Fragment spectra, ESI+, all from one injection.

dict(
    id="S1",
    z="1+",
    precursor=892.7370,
    data=[(121.1027, 0.07), (261.2220, 0.14, "C18H29O+"), (595.4714, 0.43, "C39H63O4+"), (596.4750, 0.19), (597.4859, 1.00, "C39H65O4+"), (598.4893, 0.42), (599.4966, 0.11), (875.7095, 0.17, "C57H95O6+ (NH3 lost)"), (876.7114, 0.12, "C56H94NO6+ (CH4 lost)"), (892.7347, 0.33, "C57H98NO6+ (precursor)")]
)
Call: [M+NH4]+ of TG 54:8, C57H94O6 (rule-based lipid annotation). Observed at 462 s. Collision energy 20.

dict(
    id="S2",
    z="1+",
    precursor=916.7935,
    data=[(599.4991, 0.26), (601.5170, 1.00, "C39H69O4+"), (602.5237, 0.39, "C39H70O4+•"), (603.5305, 0.34), (617.5103, 0.84, "C39H69O5+"), (618.5122, 0.42, "C38H68NO5+"), (619.5248, 0.48), (620.5325, 0.18), (881.7478, 0.20), (899.7636, 0.17)]
)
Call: The ion is C57H106NO7+. Likely class: Glycerolipids. Observed at 464 s. Collision energy 20.

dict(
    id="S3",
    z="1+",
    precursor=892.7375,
    data=[(121.1017, 0.07, "C9H13+"), (261.2221, 0.14, "C18H29O+"), (595.4711, 0.44, "C39H63O4+"), (596.4738, 0.20), (597.4864, 1.00, "C39H65O4+"), (598.4896, 0.43), (599.4974, 0.11), (875.7101, 0.19, "C57H95O6+ (NH3 lost)"), (876.7177, 0.12, "C57H96O6+•"), (892.7365, 0.36, "C57H98NO6+ (precursor)")]
)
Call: Level 3: TG 54:8 | C57H94O6 | [M+NH4]+. Observed at 464 s. Collision energy 20.

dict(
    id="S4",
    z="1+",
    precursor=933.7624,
    data=[(277.2225, 0.29), (417.1992, 0.32), (575.4962, 1.00), (601.4948, 0.31), (603.5253, 0.32, "C41H67N2O+"), (605.5470, 0.38), (617.5554, 0.47), (618.5020, 0.34, "C42H66O3+•"), (633.5664, 0.45, "C40H75NO4+•"), (913.7622, 0.31)]
)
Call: The ion is C59H101N2O6+. Another ion of the same compound would help confirm this. Observed at 463 s. Collision energy 20.

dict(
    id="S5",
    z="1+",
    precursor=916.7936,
    data=[(599.5030, 0.23, "C39H67O4+"), (601.5171, 1.00, "C39H69O4+"), (602.5225, 0.43), (603.5295, 0.24), (617.5127, 0.71, "C39H69O5+"), (618.5165, 0.27), (619.5264, 0.51, "C39H71O5+"), (620.5283, 0.21), (881.7528, 0.15), (899.7646, 0.15, "C57H103O7+ (NH3 lost)")]
)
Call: The ion is C57H106NO7+. Likely class: Glycerolipids. Observed at 463 s. Collision energy 20.

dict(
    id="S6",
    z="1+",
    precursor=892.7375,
    data=[(121.1026, 0.07), (261.2221, 0.15, "C18H29O+"), (595.4713, 0.42, "C39H63O4+"), (596.4738, 0.20), (597.4865, 1.00, "C39H65O4+"), (598.4899, 0.40), (599.4966, 0.14), (875.7091, 0.19, "C57H95O6+ (NH3 lost)"), (876.7150, 0.13, "C57H96O6+•"), (892.7370, 0.35, "C57H98NO6+ (precursor)")]
)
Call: [M+NH4]+ of TG 54:8, C57H94O6 (rule-based lipid annotation). Observed at 464 s. Collision energy 20.

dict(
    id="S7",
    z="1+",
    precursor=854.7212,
    data=[(109.1022, 0.15), (337.2724, 0.17, "C21H37O3+"), (557.4482, 0.21), (558.4520, 0.19, "C35H60NO4+"), (559.4719, 0.63, "C36H63O4+"), (560.4777, 0.17), (597.4880, 1.00, "C39H65O4+"), (598.4905, 0.47), (599.4968, 0.17), (837.7000, 0.17, "C54H93O6+ (NH3 lost)")]
)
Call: Ion C54H96NO6+, likely [M+NH4]+ of C54H92O6; structure open. Likely class: Glycerolipids. Observed at 464 s. Collision energy 20.

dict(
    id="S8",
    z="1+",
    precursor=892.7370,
    data=[(121.1027, 0.07), (261.2218, 0.14, "C18H29O+"), (595.4716, 0.43, "C39H63O4+"), (596.4749, 0.19), (597.4868, 1.00, "C39H65O4+"), (598.4900, 0.43), (599.4946, 0.12), (875.7108, 0.19, "C57H95O6+ (NH3 lost)"), (876.7131, 0.13), (892.7362, 0.37, "C57H98NO6+ (precursor)")]
)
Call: [M+NH4]+ of TG 54:8, C57H94O6 (rule-based lipid annotation). Observed at 462 s. Collision energy 20.

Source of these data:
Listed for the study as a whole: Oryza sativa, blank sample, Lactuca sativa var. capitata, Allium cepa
Acquired on: Waters Xevo G2 Q-Tof
Sample: biomaterial provider: NARO Genebank; organism: Glycine max; bio material: MAFF:JP27603
Study: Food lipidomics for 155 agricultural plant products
